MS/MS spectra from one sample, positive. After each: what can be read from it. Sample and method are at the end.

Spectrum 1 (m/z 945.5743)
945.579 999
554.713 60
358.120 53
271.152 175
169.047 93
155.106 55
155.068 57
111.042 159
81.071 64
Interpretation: No annotation. RT 13.0 min.

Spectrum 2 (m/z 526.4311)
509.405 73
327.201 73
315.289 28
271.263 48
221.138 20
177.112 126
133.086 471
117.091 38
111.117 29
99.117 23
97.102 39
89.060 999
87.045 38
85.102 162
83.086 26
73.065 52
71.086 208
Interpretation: C27H60NO8+; most likely C27H56O8 as [M+NH4]+. No structure assigned. Confidence 0.95. RT 13.8 min.
Chance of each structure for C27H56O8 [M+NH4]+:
- CCCCCCCCCCCCCOCCOCCOCCOCCOCCOCCOCCO: 0.19
- CCCCCCCCCCCC(C)OCCOCCOCCOCCOCCOCCOCCO (in silico): 0.10
- none of these: 0.71

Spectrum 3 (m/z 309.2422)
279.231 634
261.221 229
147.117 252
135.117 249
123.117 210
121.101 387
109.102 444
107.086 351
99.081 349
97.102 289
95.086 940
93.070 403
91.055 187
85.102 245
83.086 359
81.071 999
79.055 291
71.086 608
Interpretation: Ion formula C19H33O3+; adduct and structure open. Confidence 1.00. RT 13.2 min.

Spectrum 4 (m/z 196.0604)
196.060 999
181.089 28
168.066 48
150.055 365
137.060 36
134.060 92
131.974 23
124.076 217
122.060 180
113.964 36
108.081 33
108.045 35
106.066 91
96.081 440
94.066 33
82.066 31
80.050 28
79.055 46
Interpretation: Ion formula C9H10NO4+; adduct and structure open. Confidence 0.98. RT 12.6 min.

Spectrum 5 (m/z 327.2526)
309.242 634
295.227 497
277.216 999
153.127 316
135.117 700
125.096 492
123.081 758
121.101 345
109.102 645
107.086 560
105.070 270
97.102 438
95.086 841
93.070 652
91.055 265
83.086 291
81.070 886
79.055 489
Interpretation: C19H35O4+; most likely C19H34O4 as [M+H]+. No structure assigned. Confidence 0.92. RT 12.7 min.

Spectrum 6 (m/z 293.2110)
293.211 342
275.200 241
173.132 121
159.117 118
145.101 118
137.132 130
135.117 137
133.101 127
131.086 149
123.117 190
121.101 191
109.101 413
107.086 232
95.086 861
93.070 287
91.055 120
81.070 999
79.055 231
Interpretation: Ion formula C18H29O3+; adduct and structure open. Confidence 1.00. RT 13.4 min.

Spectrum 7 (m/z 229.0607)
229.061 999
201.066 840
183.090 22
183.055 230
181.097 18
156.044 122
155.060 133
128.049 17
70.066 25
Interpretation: C12H9N2O3+; most likely C12H8N2O3 as [M+H]+. No structure assigned. Confidence 0.99. RT 13.3 min.
Chance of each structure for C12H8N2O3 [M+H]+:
- 1-hydroxy-9H-pyrido[3,4-b]indole-3-carboxylic acid, O=C(O)c1cc2c([nH]c3ccccc32)c(O)n1: 0.15
- 4-oxo-1,5-dihydropyrido[3,2-b]indole-2-carboxylic acid, O=C(O)c1cc(=O)c2[nH]c3ccccc3c2[nH]1: 0.03
- none of these: 0.82

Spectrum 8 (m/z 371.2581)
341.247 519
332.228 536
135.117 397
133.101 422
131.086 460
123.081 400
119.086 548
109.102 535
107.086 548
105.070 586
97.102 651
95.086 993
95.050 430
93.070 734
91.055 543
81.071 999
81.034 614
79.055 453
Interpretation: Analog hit: FA 18:3;O | [M+H]+ | delta +76.0313 | +C6H4. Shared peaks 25, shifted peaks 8. That gives C24H34O3 ([M+H]+). The formula is firmer than the structure. RT 13.0 min.

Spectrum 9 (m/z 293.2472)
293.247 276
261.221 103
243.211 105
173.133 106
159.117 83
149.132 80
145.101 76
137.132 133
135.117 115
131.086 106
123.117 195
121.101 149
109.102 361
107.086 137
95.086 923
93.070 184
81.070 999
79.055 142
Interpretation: Ion formula C19H33O2+; adduct and structure open. Confidence 1.00. RT 13.3 min.

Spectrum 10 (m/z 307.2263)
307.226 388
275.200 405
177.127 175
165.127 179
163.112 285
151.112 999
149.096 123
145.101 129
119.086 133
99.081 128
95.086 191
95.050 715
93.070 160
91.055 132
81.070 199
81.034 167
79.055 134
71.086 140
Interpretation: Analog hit: FA 18:3;O2 | [M+H-H2O]+ | delta +14.0157 | +CH2. (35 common, 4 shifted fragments) That gives C19H31O3+. Reads as one more CH2 (methylated form or homolog). Treat the relationship as a lead only. RT 13.8 min.

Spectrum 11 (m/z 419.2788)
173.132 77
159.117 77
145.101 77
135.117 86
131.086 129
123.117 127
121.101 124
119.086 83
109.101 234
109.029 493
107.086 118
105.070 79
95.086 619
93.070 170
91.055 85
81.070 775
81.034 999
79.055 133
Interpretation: Ion formula C25H39O5+; adduct and structure open. Confidence 0.98. RT 13.3 min.

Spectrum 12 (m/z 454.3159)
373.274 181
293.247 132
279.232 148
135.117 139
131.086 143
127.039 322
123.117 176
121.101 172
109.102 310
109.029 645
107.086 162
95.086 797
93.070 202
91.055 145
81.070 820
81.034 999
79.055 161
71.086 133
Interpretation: C25H44NO6+; most likely C25H40O6 as [M+NH4]+. No structure assigned. Confidence 0.97. RT 13.3 min.

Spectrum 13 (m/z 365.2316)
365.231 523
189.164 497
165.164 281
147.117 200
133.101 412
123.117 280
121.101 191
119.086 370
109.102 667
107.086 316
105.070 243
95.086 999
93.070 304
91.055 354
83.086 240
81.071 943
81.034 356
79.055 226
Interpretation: Best ion formula, uncertain: C21H33O5+. Confidence 0.83. RT 12.9 min.

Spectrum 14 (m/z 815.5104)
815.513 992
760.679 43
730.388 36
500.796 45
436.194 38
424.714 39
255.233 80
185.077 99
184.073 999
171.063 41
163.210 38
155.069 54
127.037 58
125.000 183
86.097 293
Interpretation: No annotation. RT 12.9 min.

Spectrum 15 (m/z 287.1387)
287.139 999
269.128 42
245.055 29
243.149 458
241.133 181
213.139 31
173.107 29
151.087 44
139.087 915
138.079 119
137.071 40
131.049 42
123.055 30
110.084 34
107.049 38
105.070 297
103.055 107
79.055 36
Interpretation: C16H19N2O3+; most likely C16H18N2O3 as [M+H]+. No structure assigned. Confidence 0.78. RT 12.8 min.

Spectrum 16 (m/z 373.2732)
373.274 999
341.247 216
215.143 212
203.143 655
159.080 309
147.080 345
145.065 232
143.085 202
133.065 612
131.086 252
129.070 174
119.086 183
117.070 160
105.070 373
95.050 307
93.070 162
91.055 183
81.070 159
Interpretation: Best ion formula, uncertain: C24H37O3+. Confidence 0.77. May be an in-source fragment of scan 12. RT 13.3 min.

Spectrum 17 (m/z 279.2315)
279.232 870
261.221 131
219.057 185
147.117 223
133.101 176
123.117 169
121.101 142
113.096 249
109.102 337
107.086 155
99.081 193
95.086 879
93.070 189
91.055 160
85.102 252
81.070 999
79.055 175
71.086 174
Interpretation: Ion formula C18H31O2+; adduct and structure open. Likely class: Fatty Acyls. Confidence 1.00. RT 13.3 min.

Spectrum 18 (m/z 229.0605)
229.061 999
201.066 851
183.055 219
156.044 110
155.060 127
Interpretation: Ion formula C12H9N2O3+; adduct and structure open. Confidence 1.00. RT 13.7 min.

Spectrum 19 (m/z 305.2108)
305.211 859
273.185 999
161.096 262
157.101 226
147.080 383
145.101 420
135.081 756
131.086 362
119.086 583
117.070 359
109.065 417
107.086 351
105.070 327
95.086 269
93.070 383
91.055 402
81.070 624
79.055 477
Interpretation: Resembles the [M+H-H2O]+ spectrum of FA 18:3;O2 (m/z 293.2111); the precursor differs by +C. (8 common, 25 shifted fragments) Ion formula C19H29O3+. The formula is firmer than the structure. RT 12.6 min.

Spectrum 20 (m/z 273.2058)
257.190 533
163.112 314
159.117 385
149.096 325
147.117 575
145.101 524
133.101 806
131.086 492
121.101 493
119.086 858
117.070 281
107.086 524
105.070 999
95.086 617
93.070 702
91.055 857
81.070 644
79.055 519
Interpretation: C15H29O4+; most likely C15H28O4 as [M+H]+. No structure assigned. Confidence 0.91. RT 12.8 min.

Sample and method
Instrument: Q Exactive
Sample metadata: extract: methanol; run type: medium control
Title: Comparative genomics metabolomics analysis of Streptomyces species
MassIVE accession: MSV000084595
